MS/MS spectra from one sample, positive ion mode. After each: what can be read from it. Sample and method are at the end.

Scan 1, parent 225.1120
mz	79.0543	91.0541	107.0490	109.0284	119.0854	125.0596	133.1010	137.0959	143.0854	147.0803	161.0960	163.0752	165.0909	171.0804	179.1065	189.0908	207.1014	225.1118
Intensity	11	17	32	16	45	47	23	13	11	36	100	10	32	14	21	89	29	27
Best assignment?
The ion is C12H17O4+. Eluted at 3.2 min.
Peak assignments: 79.0543 C6H7+; 91.0541 C7H7+; 107.0490 C7H7O+; 109.0284 C6H5O2+; 119.0854 C9H11+; 125.0596 C7H9O2+; 133.1010 C10H13+ (C2H4O4 lost); 137.0959 C9H13O+ (C3H4O3 lost); 143.0854 C11H11+ (CH6O4 lost); 147.0803 C10H11O+ (C2H6O3 lost); 161.0960 C11H13O+ (CH2O2 + H2O lost); 163.0752 C10H11O2+ (C2H6O2 lost); 165.0909 C10H13O2+ (C2H4O2 lost); 171.0804 C12H11O+ (3 H2O lost); 179.1065 C11H15O2+ (CH2O2 lost); 189.0908 C12H13O2+ (2 H2O lost); 207.1014 C12H15O3+ (H2O lost); 225.1118 C12H17O4+ (precursor)

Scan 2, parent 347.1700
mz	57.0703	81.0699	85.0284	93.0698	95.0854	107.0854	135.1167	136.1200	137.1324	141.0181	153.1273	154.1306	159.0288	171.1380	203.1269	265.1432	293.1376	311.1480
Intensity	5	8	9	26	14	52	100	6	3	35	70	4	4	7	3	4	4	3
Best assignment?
Ion C16H27O8+, likely [M+H]+ of C16H26O8; structure open. Eluted at 3.2 min.
Peak assignments: 57.0703 C4H9+; 81.0699 C6H9+; 85.0284 C4H5O2+; 93.0698 C7H9+; 95.0854 C7H11+; 107.0854 C8H11+; 135.1167 C10H15+; 141.0181 C6H5O4+; 153.1273 C10H17O+; 159.0288 C6H7O5+; 171.1380 C10H19O2+; 265.1432 C15H21O4+ (CH6O4 lost)

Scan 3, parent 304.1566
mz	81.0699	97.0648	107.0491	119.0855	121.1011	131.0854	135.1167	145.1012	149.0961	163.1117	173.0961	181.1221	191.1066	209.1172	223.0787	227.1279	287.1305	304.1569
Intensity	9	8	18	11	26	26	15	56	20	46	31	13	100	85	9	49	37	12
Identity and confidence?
Formula only (level 4): ion C14H26NO4S+; adduct uncertain. Eluted at 3.2 min.
Peak assignments: 81.0699 C6H9+; 97.0648 C6H9O+; 107.0491 C7H7O+; 119.0855 C9H11+; 121.1011 C9H13+; 131.0854 C10H11+; 135.1167 C10H15+; 145.1012 C11H13+; 149.0961 C10H13O+; 163.1117 C11H15O+; 173.0961 C12H13O+; 181.1221 C11H17O2+; 191.1066 C12H15O2+; 209.1172 C12H17O3+ (C2H9NOS lost); 223.0787 C12H15O2S+ (C2H11NO2 lost); 227.1279 C12H19O4+ (C2H7NS lost); 287.1305 C14H23O4S+ (NH3 lost); 304.1569 C14H26NO4S+ (precursor)

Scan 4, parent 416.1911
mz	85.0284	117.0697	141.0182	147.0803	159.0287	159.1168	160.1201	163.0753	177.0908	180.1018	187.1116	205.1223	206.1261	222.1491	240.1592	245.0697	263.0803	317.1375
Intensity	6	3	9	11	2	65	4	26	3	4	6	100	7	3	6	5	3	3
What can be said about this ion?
Ion C19H30NO9+, likely [M+NH4]+ of C19H26O9; structure open. Eluted at 3.2 min.
Peak assignments: 85.0284 C4H5O2+; 141.0182 C6H5O4+; 147.0803 C10H11O+; 159.1168 C12H15+; 163.0753 C10H11O2+; 180.1018 C10H14NO2+; 187.1116 C13H15O+; 205.1223 C13H17O2+; 240.1592 C13H22NO3+

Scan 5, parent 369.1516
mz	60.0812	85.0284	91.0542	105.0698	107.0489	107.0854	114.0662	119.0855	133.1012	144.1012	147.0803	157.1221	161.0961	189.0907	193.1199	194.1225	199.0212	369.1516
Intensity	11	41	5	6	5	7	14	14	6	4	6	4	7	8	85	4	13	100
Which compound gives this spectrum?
Ion C16H26NaO8+, likely [M+Na]+ of C16H26O8; structure open. Eluted at 3.2 min.
Peak assignments: 85.0284 C4H5O2+; 91.0542 C7H7+; 105.0698 C8H9+; 107.0489 C7H7O+; 107.0854 C8H11+; 119.0855 C9H11+; 133.1012 C10H13+; 147.0803 C10H11O+; 157.1221 C9H17O2+; 161.0961 C11H13O+; 189.0907 C12H13O2+; 193.1199 C10H18NaO2+; 199.0212 C6H8NaO6+; 369.1516 C16H26NaO8+ (precursor)

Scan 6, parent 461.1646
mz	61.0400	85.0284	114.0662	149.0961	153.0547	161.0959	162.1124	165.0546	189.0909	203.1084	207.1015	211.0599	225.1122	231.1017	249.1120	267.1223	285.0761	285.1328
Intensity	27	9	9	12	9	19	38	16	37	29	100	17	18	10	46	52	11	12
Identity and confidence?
Ion C20H29O12+, likely [M+H]+ of C20H28O12; structure open. Eluted at 3.2 min.
Peak assignments: 85.0284 C4H5O2+; 149.0961 C10H13O+; 153.0547 C8H9O3+; 161.0959 C11H13O+; 165.0546 C9H9O3+; 189.0909 C12H13O2+; 207.1015 C12H15O3+; 211.0599 C10H11O5+; 225.1122 C12H17O4+; 231.1017 C14H15O3+; 249.1120 C14H17O4+; 267.1223 C14H19O5+; 285.1328 C14H21O6+

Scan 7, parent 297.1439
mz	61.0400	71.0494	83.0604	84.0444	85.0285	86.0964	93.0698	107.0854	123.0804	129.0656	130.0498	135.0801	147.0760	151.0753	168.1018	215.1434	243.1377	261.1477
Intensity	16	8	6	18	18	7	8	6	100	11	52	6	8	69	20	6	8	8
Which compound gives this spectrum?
The ion is C14H21N2O5+. Likely class: Carboxylic acids and derivatives. Eluted at 3.2 min.
Peak assignments: 71.0494 C4H7O+; 83.0604 C4H7N2+; 84.0444 C4H6NO+; 85.0285 C4H5O2+; 86.0964 C5H12N+; 93.0698 C7H9+; 107.0854 C8H11+; 123.0804 C8H11O+; 129.0656 C5H9N2O2+; 130.0498 C5H8NO3+; 135.0801 C9H11O+; 147.0760 C5H11N2O3+; 151.0753 C9H11O2+; 168.1018 C9H14NO2+

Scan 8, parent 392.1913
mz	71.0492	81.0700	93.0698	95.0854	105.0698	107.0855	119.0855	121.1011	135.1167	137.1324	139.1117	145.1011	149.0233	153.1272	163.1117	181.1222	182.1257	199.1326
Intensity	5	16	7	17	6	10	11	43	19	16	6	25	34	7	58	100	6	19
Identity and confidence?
Ion C17H30NO9+, likely [M+NH4]+ of C17H26O9; structure open. Eluted at 3.2 min.
Peak assignments: 71.0492 C4H7O+; 81.0700 C6H9+; 93.0698 C7H9+; 95.0854 C7H11+; 105.0698 C8H9+; 107.0855 C8H11+; 119.0855 C9H11+; 121.1011 C9H13+; 135.1167 C10H15+; 137.1324 C10H17+; 139.1117 C9H15O+; 145.1011 C11H13+; 149.0233 C8H5O3+; 153.1272 C10H17O+; 163.1117 C11H15O+; 181.1222 C11H17O2+; 199.1326 C11H19O3+

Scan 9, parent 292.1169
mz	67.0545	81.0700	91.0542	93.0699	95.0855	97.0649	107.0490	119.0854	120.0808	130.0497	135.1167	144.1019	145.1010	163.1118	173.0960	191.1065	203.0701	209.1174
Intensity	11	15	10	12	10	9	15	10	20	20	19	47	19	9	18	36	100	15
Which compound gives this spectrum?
Ion C15H18NO5+, likely [M+H]+ of C15H17NO5; structure open. Eluted at 3.3 min.
Peak assignments: 67.0545 C5H7+; 81.0700 C6H9+; 91.0542 C7H7+; 93.0699 C7H9+; 95.0855 C7H11+; 97.0649 C6H9O+; 107.0490 C7H7O+; 119.0854 C9H11+; 120.0808 C8H10N+; 130.0497 C5H8NO3+; 135.1167 C10H15+; 144.1019 C7H14NO2+; 145.1010 C11H13+; 163.1118 C11H15O+; 173.0960 C12H13O+; 191.1065 C12H15O2+; 203.0701 C12H11O3+ (C3H7NO2 lost); 209.1174 C12H17O3+ (C3HNO2 lost)

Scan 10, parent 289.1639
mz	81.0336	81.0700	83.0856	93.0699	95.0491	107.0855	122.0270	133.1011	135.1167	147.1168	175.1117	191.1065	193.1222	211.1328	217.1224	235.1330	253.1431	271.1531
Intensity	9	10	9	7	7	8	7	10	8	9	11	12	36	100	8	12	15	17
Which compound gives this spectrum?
Ion C14H25O6+, likely [M+H]+ of C14H24O6; structure open. Eluted at 3.3 min.
Peak assignments: 81.0336 C5H5O+; 81.0700 C6H9+; 83.0856 C6H11+; 93.0699 C7H9+; 95.0491 C6H7O+; 107.0855 C8H11+; 133.1011 C10H13+; 135.1167 C10H15+; 147.1168 C11H15+; 175.1117 C12H15O+; 191.1065 C12H15O2+ (C2H10O4 lost); 193.1222 C12H17O2+ (C2H8O4 lost); 211.1328 C12H19O3+ (C2H6O3 lost); 217.1224 C14H17O2+ (H8O4 lost); 235.1330 C14H19O3+ (3 H2O lost); 253.1431 C14H21O4+ (2 H2O lost); 271.1531 C14H23O5+ (H2O lost)

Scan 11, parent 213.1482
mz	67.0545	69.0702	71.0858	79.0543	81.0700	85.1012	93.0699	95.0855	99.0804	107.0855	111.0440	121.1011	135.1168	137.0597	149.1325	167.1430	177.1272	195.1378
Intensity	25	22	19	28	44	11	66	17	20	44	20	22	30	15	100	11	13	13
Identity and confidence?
The ion is C12H21O3+. Eluted at 3.3 min.
Peak assignments: 67.0545 C5H7+; 69.0702 C5H9+; 71.0858 C5H11+; 79.0543 C6H7+; 81.0700 C6H9+; 85.1012 C6H13+; 93.0699 C7H9+; 95.0855 C7H11+; 99.0804 C6H11O+; 107.0855 C8H11+; 111.0440 C6H7O2+; 121.1011 C9H13+ (C3H8O3 lost); 135.1168 C10H15+ (C2H6O3 lost); 149.1325 C11H17+ (CH2O2 + H2O lost); 167.1430 C11H19O+ (CH2O2 lost); 177.1272 C12H17O+ (2 H2O lost); 195.1378 C12H19O2+ (H2O lost)

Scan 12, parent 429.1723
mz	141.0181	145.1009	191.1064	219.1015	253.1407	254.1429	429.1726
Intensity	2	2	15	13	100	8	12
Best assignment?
Ion C18H30NaO10+, likely [M+Na]+ of C18H30O10; structure open. Eluted at 3.3 min.
Peak assignments: 191.1064 C12H15O2+; 219.1015 C13H15O3+; 253.1407 C12H22NaO4+; 429.1726 C18H30NaO10+ (precursor)

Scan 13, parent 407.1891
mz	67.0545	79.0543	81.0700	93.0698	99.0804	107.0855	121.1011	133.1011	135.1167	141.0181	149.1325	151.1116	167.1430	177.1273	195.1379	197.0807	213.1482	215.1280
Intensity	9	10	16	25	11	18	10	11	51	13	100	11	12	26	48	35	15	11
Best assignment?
Ion C18H31O10+, likely [M+H]+ of C18H30O10; structure open. Eluted at 3.3 min.
Peak assignments: 67.0545 C5H7+; 79.0543 C6H7+; 81.0700 C6H9+; 93.0698 C7H9+; 99.0804 C6H11O+; 107.0855 C8H11+; 121.1011 C9H13+; 133.1011 C10H13+; 135.1167 C10H15+; 141.0181 C6H5O4+; 149.1325 C11H17+; 151.1116 C10H15O+; 167.1430 C11H19O+; 177.1273 C12H17O+; 195.1379 C12H19O2+; 197.0807 C10H13O4+; 213.1482 C12H21O3+; 215.1280 C11H19O4+

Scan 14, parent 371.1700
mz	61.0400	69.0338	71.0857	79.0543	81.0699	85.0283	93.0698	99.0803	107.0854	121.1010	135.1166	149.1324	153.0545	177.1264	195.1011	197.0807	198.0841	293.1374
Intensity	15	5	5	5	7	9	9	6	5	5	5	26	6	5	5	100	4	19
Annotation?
The ion is C18H27O8+. Another ion of the same compound would help confirm this. Eluted at 3.3 min.
Peak assignments: 69.0338 C4H5O+; 71.0857 C5H11+; 79.0543 C6H7+; 81.0699 C6H9+; 85.0283 C4H5O2+; 93.0698 C7H9+; 99.0803 C6H11O+; 107.0854 C8H11+; 121.1010 C9H13+; 135.1166 C10H15+; 149.1324 C11H17+; 153.0545 C8H9O3+; 177.1264 C12H17O+; 195.1011 C11H15O3+; 197.0807 C10H13O4+; 293.1374 C16H21O5+ (C2H6O3 lost)

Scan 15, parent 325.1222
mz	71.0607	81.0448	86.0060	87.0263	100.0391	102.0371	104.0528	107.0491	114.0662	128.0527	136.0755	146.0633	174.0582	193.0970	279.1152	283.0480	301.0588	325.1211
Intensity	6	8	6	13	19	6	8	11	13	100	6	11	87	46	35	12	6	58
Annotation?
The ion is C15H21N2O4S+. Eluted at 3.4 min.
Peak assignments: 71.0607 C3H7N2+; 81.0448 C4H5N2+; 86.0060 C3H4NS+; 87.0263 C4H7S+; 100.0391 C4H6NO2+; 102.0371 C4H8NS+; 104.0528 C4H10NS+; 107.0491 C7H7O+; 128.0527 C6H10NS+; 136.0755 C8H10NO+; 146.0633 C6H12NOS+; 174.0582 C7H12NO2S+; 193.0970 C10H13N2O2+; 279.1152 C14H19N2O2S+ (CH2O2 lost); 325.1211 C15H21N2O4S+ (precursor)

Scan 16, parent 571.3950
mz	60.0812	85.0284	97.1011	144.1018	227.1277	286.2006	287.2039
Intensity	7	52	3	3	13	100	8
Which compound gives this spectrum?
The ion is C30H55N2O8+. Likely class: Fatty Acyls. Eluted at 3.4 min.
Peak assignments: 60.0812 C3H10N+; 85.0284 C4H5O2+; 227.1277 C12H19O4+; 286.2006 C15H28NO4+

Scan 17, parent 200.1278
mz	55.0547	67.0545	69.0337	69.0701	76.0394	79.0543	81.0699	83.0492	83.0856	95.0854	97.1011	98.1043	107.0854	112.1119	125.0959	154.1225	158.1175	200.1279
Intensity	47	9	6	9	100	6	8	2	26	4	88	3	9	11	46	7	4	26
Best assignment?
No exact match. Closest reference: 3-hydroxynonanoyl glycine, CCCCCCC(O)CC(=O)NCC(=O)O ([M+H-H2O]+ 214.1438), shifted by -14.0157 (-CH2). Ion formula C10H18NO3+. Treat the relationship as a lead only. Eluted at 3.4 min.
Peak assignments: 55.0547 C4H7+; 67.0545 C5H7+; 69.0337 C4H5O+; 69.0701 C5H9+; 76.0394 C2H6NO2+; 79.0543 C6H7+; 81.0699 C6H9+; 83.0492 C5H7O+; 83.0856 C6H11+; 95.0854 C7H11+; 97.1011 C7H13+; 107.0854 C8H11+ (C2H7NO3 lost); 125.0959 C8H13O+ (C2H5NO2 lost); 154.1225 C9H16NO+ (CH2O2 lost); 200.1279 C10H18NO3+ (precursor)

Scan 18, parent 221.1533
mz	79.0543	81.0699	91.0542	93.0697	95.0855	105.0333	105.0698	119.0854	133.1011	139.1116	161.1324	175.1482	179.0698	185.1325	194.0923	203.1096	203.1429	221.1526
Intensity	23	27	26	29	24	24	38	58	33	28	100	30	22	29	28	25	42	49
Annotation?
The ion is C14H21O2+. Eluted at 3.4 min.
Peak assignments: 79.0543 C6H7+; 81.0699 C6H9+; 91.0542 C7H7+; 93.0697 C7H9+; 95.0855 C7H11+; 105.0333 C7H5O+; 105.0698 C8H9+; 119.0854 C9H11+; 133.1011 C10H13+ (C4H8O2 lost); 139.1116 C9H15O+ (C5H6O lost); 161.1324 C12H17+ (C2H4O2 lost); 175.1482 C13H19+ (CH2O2 lost); 185.1325 C14H17+ (2 H2O lost); 203.1429 C14H19O+ (H2O lost); 221.1526 C14H21O2+ (precursor)

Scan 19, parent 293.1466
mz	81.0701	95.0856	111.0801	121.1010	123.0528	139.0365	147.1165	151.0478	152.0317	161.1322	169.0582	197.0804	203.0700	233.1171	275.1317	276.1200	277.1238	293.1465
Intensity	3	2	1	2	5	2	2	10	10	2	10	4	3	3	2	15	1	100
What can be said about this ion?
Ion C13H22N2NaO4+, likely [M+Na]+ of C13H22N2O4; structure open. Likely class: Carboxylic acids and derivatives. Eluted at 3.4 min.
Peak assignments: 81.0701 C6H9+; 95.0856 C7H11+; 111.0801 C7H11O+; 121.1010 C9H13+; 123.0528 C4H8N2NaO+; 139.0365 C5H8NaO3+; 147.1165 C11H15+; 151.0478 C5H8N2NaO2+; 152.0317 C5H7NNaO3+; 161.1322 C12H17+; 169.0582 C5H10N2NaO3+; 197.0804 C10H13O4+ (C3H9N2Na lost); 276.1200 C13H19NNaO4+ (NH3 lost); 293.1465 C13H22N2NaO4+ (precursor)

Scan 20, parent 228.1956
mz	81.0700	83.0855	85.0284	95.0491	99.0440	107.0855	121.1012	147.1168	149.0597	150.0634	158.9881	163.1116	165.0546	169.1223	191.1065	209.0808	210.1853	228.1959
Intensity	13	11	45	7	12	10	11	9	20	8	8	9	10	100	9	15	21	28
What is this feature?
Ion C13H26NO2+, likely [M]+ of C13H26NO2; structure open. Likely class: Organonitrogen compounds. Eluted at 3.5 min.
Peak assignments: 81.0700 C6H9+; 83.0855 C6H11+; 85.0284 C4H5O2+; 95.0491 C6H7O+; 99.0440 C5H7O2+; 107.0855 C8H11+; 121.1012 C9H13+; 147.1168 C11H15+ (C2H11NO2 lost); 169.1223 C10H17O2+ (C3H9N lost); 210.1853 C13H24NO+ (H2O lost); 228.1959 C13H26NO2+ (precursor)

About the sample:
Source: Homo sapiens
Mass spectrometer: Q Exactive
Preparation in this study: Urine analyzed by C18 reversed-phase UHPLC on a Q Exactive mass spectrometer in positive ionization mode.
Method: C18 RP-UHPLC positive mode, Q Exactive
Clinical group: healthy
Material: urine
Project: SEED Grants - - Urine
Repository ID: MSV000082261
